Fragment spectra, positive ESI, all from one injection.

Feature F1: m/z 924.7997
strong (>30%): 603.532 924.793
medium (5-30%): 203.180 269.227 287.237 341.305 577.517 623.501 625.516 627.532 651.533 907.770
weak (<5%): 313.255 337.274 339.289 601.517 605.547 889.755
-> Formula only (level 4): ion C59H106NO6+; adduct uncertain. Eluted at 10.5 min.
Peaks:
- 924.793 precursor
- 651.533 C43H71O4+
- 627.532 C41H71O4+
- 623.501 C41H67O4+
- 601.517 C39H69O4+
- 577.517 C37H69O4+
- 341.305 C21H41O3+
- 339.289 C21H39O3+
- 337.274 C21H37O3+
- 287.237 C20H31O+
- 269.227 C20H29+
- 203.180 C15H23+

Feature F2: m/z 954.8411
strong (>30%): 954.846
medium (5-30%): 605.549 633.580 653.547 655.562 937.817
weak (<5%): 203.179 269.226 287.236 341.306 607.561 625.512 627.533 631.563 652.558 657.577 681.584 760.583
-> Ion formula C61H112NO6+; adduct and structure open. Class: Glycerolipids. Confidence 1.00. Eluted at 10.9 min.
Peaks:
- 954.846 precursor
- 681.584 C45H77O4+
- 633.580 C41H77O4+
- 627.533 C41H71O4+
- 605.549 C39H73O4+
- 341.306 C21H41O3+
- 287.236 C20H31O+
- 269.226 C20H29+
- 203.179 C15H23+

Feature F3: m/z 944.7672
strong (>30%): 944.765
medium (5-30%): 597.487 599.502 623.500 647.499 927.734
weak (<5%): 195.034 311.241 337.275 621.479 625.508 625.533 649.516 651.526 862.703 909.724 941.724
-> Formula only (level 4): ion C61H102NO6+; adduct uncertain. Eluted at 9.9 min.
Peaks:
- 944.765 precursor
- 649.516 C43H69O4+
- 625.533 C45H69O+
- 599.502 C39H67O4+
- 597.487 C39H65O4+
- 337.275 C21H37O3+

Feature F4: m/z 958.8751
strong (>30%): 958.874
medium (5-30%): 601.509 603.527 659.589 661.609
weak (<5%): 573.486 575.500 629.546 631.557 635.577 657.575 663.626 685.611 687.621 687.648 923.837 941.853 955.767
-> The ion is best explained as C61H116NO6+. Eluted at 11.2 min.
Peaks:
- 958.874 precursor
- 941.853 C61H113O6+ (NH3 lost)
- 685.611 C45H81O4+
- 663.626 C43H83O4+
- 659.589 C42H77NO4+•
- 657.575 C42H75NO4+•
- 603.527 C38H69NO4+•
- 601.509 C38H67NO4+•
- 573.486 C37H65O4+

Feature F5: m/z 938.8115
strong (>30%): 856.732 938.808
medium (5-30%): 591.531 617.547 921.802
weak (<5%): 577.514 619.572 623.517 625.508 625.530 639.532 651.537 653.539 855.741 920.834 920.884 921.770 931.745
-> Level 3: TG 57:6 | C60H104O6 | [M+NH4]+. Eluted at 10.6 min.
Peaks:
- 938.808 precursor
- 856.732 C58H96O4+•
- 639.532 C42H71O4+

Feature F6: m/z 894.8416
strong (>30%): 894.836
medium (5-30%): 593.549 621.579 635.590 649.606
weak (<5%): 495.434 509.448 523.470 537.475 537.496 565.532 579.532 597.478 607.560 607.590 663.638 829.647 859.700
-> The ion is best explained as C56H112NO6+. Eluted at 11.2 min.
Peaks:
- 621.579 C40H77O4+
- 593.549 C38H73O4+
- 579.532 C37H71O4+

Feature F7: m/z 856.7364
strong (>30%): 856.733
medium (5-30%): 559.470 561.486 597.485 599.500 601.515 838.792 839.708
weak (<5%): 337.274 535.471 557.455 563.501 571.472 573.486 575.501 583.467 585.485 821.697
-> The ion is best explained as C54H98NO6+. Eluted at 10.0 min.
Peaks:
- 856.733 precursor
- 575.501 C37H67O4+
- 573.486 C37H65O4+
- 571.472 C37H63O4+
- 561.486 C36H65O4+
- 557.455 C36H61O4+
- 535.471 C34H63O4+
- 337.274 C21H37O3+

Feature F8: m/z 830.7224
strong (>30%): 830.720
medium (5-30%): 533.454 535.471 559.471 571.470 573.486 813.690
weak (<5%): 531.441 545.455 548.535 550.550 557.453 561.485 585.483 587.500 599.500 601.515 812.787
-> Ion formula C52H96NO6+; adduct and structure open. Class: Glycerolipids. Confidence 0.99. Eluted at 9.9 min.
Peaks:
- 830.720 precursor
- 573.486 C37H65O4+
- 571.470 C37H63O4+
- 559.471 C36H63O4+
- 550.550 C40H70+•
- 548.535 C40H68+•
- 545.455 C35H61O4+
- 535.471 C34H63O4+
- 533.454 C34H61O4+
- 531.441 C34H59O4+

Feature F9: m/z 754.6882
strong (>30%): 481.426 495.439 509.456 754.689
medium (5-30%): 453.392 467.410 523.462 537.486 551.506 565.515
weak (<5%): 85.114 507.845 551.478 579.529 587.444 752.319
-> Ion formula C46H92NO6+; adduct and structure open. Class: Glycerolipids. Confidence 1.00. Eluted at 10.0 min.
Peaks:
- 754.689 precursor
- 551.506 C35H67O4+
- 537.486 C34H65O4+
- 509.456 C32H61O4+
- 495.439 C31H59O4+
- 481.426 C30H57O4+
- 467.410 C29H55O4+
- 453.392 C28H53O4+

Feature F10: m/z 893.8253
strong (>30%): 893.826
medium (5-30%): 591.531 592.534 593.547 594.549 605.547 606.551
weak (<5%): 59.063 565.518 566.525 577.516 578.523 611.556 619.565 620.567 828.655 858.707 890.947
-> Tentative composition C55H109N2O6+. This ion alone may not settle the call. Confidence 0.55. Eluted at 10.9 min.
Peaks:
- 893.826 precursor
- 620.567 C39H74NO4+
- 606.551 C38H72NO4+
- 605.547 C34H73N2O6+
- 594.549 C37H72NO4+
- 592.534 C37H70NO4+
- 591.531 C33H71N2O6+
- 577.516 C32H69N2O6+
- 565.518 C36H69O4+

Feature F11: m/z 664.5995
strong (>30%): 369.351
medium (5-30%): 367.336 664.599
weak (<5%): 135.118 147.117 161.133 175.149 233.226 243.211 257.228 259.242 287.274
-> Fragments are those of a cholesteryl ester. Mass fits CE 18:3, C45H74O2, as [M+NH4]+. Double-bond position and branching are not determined. Eluted at 10.5 min.
Peaks:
- 664.599 precursor
- 369.351 C27H45+
- 367.336 C27H43+

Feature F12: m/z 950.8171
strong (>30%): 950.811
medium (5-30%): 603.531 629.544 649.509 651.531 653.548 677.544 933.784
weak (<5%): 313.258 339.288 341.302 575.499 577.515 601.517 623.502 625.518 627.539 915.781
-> The ion is best explained as C61H108NO6+. Eluted at 10.5 min.
Peaks:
- 950.811 precursor
- 915.781 C61H103O5+ (H2O + NH3 lost)
- 677.544 C44H71NO4+•
- 653.548 C43H73O4+
- 649.509 C42H67NO4+•
- 629.544 C40H71NO4+•
- 627.539 C41H71O4+
- 625.518 C41H69O4+
- 623.502 C41H67O4+
- 601.517 C39H69O4+

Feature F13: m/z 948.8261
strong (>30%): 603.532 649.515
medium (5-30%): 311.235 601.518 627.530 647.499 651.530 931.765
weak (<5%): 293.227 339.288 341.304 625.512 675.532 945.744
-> Unknown. Eluted at 10.4 min.

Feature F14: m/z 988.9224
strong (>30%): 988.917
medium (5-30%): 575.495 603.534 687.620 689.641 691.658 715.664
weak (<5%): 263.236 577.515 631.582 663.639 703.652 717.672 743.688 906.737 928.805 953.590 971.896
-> Level 4: C63H122NO6+. Eluted at 11.7 min.
Peaks:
- 715.664 C47H87O4+
- 691.658 C45H87O4+
- 687.620 C44H81NO4+•
- 603.534 C39H71O4+
- 575.495 C36H65NO4+•

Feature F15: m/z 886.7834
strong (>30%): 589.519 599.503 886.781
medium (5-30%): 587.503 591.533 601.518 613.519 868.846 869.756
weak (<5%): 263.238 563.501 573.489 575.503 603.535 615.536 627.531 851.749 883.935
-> Lipid: TG 53:4 (C56H100O6, [M+NH4]+). Only the total of carbons and double bonds is known. Eluted at 10.4 min.
Peaks:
- 886.781 precursor
- 869.756 C56H101O6+ (NH3 lost)
- 851.749 C56H99O5+ (H2O + NH3 lost)
- 613.519 C40H69O4+
- 603.535 C39H71O4+
- 601.518 C39H69O4+
- 599.503 C39H67O4+
- 591.533 C38H71O4+
- 589.519 C38H69O4+
- 587.503 C38H67O4+
- 575.503 C37H67O4+

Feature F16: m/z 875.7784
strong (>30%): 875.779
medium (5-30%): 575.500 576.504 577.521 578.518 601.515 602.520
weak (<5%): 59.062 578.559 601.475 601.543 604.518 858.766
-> Ion C54H103N2O6+; neutral C54H99NO6, RDBE 6; structure open. Eluted at 16.6 min.
Peaks:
- 875.779 precursor
- 602.520 C38H68NO4+
- 601.543 C36H73O6+
- 601.515 C34H69N2O6+
- 578.518 C36H68NO4+
- 577.521 C37H69O4+
- 575.500 C32H67N2O6+

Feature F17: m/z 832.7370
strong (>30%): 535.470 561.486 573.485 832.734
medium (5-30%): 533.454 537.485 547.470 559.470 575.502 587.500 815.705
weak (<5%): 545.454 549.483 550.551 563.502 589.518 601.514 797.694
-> Level 4: C52H98NO6+. Eluted at 10.1 min.
Peaks:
- 832.734 precursor
- 589.518 C38H69O4+
- 575.502 C37H67O4+
- 573.485 C37H65O4+
- 563.502 C36H67O4+
- 561.486 C36H65O4+
- 559.470 C36H63O4+
- 535.470 C34H63O4+

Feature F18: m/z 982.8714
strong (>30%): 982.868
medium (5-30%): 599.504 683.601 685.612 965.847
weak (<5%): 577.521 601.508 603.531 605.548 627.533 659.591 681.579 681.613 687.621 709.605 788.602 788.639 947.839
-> Level 4: C63H116NO6+. Eluted at 11.0 min.
Peaks:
- 709.605 C46H79NO4+•
- 687.621 C44H81NO4+•
- 685.612 C45H81O4+
- 683.601 C45H79O4+
- 681.579 C45H77O4+
- 627.533 C41H71O4+
- 601.508 C38H67NO4+•
- 599.504 C39H67O4+
- 577.521 C37H69O4+

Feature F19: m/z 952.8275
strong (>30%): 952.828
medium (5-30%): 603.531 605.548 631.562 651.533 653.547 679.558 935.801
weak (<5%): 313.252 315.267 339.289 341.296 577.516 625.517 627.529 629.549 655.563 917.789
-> Precursor ion composition C61H110NO6+; no structure assigned. Eluted at 10.7 min.
Peaks:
- 952.828 precursor
- 679.558 C44H73NO4+•
- 651.533 C43H71O4+
- 629.549 C41H73O4+
- 625.517 C41H69O4+
- 339.289 C21H39O3+
- 315.267 C22H35O+
- 313.252 C22H33O+

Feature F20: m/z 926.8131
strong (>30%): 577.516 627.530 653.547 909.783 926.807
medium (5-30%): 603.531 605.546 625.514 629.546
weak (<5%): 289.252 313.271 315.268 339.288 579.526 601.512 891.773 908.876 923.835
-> Level 4: C59H108NO6+. Eluted at 10.6 min.
Peaks:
- 601.512 C38H67NO4+•
- 315.268 C22H35O+
- 289.252 C20H33O+

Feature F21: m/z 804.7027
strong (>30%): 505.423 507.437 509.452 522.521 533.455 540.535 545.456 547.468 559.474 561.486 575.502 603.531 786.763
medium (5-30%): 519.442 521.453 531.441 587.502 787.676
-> Ion formula C50H94NO6+; adduct and structure open. Class: Glycerolipids. Confidence 0.98. Eluted at 9.9 min.
Peaks:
- 587.502 C38H67O4+
- 575.502 C37H67O4+
- 561.486 C36H65O4+
- 559.474 C36H63O4+
- 545.456 C35H61O4+
- 540.535 C34H70NO3+
- 533.455 C34H61O4+
- 531.441 C34H59O4+
- 522.521 C38H66+•
- 519.442 C33H59O4+

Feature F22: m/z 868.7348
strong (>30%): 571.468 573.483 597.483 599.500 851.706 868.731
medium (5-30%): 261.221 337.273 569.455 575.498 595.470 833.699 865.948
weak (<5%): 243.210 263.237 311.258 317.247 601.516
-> Precursor ion composition C55H98NO6+; no structure assigned. Eluted at 9.9 min.
Peaks:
- 868.731 precursor
- 833.699 C55H93O5+ (H2O + NH3 lost)
- 595.470 C39H63O4+
- 569.455 C37H61O4+
- 337.273 C21H37O3+
- 317.247 C21H33O2+
- 311.258 C19H35O3+
- 263.237 C18H31O+
- 261.221 C18H29O+

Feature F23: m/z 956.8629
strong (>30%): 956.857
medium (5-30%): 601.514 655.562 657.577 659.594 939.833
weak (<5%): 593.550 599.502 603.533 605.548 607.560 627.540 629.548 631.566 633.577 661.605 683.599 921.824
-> Formula only (level 4): ion C61H114NO6+; adduct uncertain. Eluted at 11.0 min.
Peaks:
- 956.857 precursor
- 921.824 C61H109O5+ (H2O + NH3 lost)
- 683.599 C45H79O4+
- 661.605 C42H79NO4+•
- 631.566 C41H75O4+
- 629.548 C41H73O4+
- 627.540 C41H71O4+
- 605.548 C39H73O4+
- 603.533 C39H71O4+
- 599.502 C39H67O4+
- 593.550 C38H73O4+

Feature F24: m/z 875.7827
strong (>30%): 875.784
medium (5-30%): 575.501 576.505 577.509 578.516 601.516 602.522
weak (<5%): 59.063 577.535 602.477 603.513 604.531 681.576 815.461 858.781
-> Level 4: C54H99NO6 | [M+NH4]+. Eluted at 17.6 min.
Peaks:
- 875.784 precursor
- 858.781 C54H102N2O5+•
- 681.576 C40H77N2O6+ (C14H26 lost)
- 604.531 C38H70NO4+
- 601.516 C34H69N2O6+
- 578.516 C36H68NO4+
- 577.535 C36H69N2O3+
- 575.501 C32H67N2O6+

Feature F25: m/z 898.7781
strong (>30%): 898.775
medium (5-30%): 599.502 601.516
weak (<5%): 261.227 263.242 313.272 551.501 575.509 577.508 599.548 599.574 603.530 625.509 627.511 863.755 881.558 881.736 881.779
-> Level 3: TG 54:5 | C57H100O6 | [M+NH4]+. Only the total of carbons and double bonds is known. Eluted at 11.2 min.
Peaks:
- 863.755 C57H99O5+ (H2O + NH3 lost)
- 599.574 C41H75O2+
- 599.502 C39H67O4+
- 577.508 C36H67NO4+•

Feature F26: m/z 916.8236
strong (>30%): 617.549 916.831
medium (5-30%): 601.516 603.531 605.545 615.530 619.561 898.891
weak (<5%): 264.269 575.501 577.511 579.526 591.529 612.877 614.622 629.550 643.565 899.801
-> C58H106O6, [M+NH4]+: TG 55:3 or an isomer (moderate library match). Only the total of carbons and double bonds is known. (triacylglycerol). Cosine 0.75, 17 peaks. Eluted at 10.9 min.
Peaks:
- 916.831 precursor
- 643.565 C42H75O4+
- 629.550 C41H73O4+
- 617.549 C40H73O4+

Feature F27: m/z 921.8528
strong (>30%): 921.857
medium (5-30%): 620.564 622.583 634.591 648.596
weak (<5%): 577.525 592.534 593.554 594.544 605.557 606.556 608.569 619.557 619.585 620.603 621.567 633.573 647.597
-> Ion formula C57H113N2O6+; adduct and structure open. This ion alone may not settle the call. Confidence 0.90. Eluted at 11.1 min.
Peaks:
- 921.857 precursor
- 648.596 C41H78NO4+
- 633.573 C40H75NO4+•
- 620.603 C40H78NO3+
- 620.564 C39H74NO4+
- 619.557 C39H73NO4+•
- 594.544 C37H72NO4+
- 593.554 C38H73O4+
- 592.534 C37H70NO4+

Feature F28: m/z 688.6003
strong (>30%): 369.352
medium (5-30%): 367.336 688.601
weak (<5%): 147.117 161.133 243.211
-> cholesteryl ester; CE 20:5; C47H74O2; [M+NH4]+. Double-bond position and branching are not determined. Eluted at 10.4 min.
Peaks:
- 688.601 precursor
- 369.352 C27H45+
- 367.336 C27H43+

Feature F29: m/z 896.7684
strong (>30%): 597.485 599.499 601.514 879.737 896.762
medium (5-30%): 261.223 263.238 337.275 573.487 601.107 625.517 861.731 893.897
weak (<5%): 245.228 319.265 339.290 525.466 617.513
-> Precursor ion composition C57H102NO6+; no structure assigned. Eluted at 10.1 min.
Peaks:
- 861.731 C57H97O5+ (H2O + NH3 lost)
- 625.517 C41H69O4+
- 573.487 C37H65O4+
- 337.275 C21H37O3+
- 263.238 C18H31O+
- 261.223 C18H29O+

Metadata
Species: Homo sapiens
Sample: time: about 3 weeks, before tenth ECT; clinical group: treatment-resistant depression; treatment: electroconvulsive therapy; method: QTOF positive mode; material: blood plasma
Dataset: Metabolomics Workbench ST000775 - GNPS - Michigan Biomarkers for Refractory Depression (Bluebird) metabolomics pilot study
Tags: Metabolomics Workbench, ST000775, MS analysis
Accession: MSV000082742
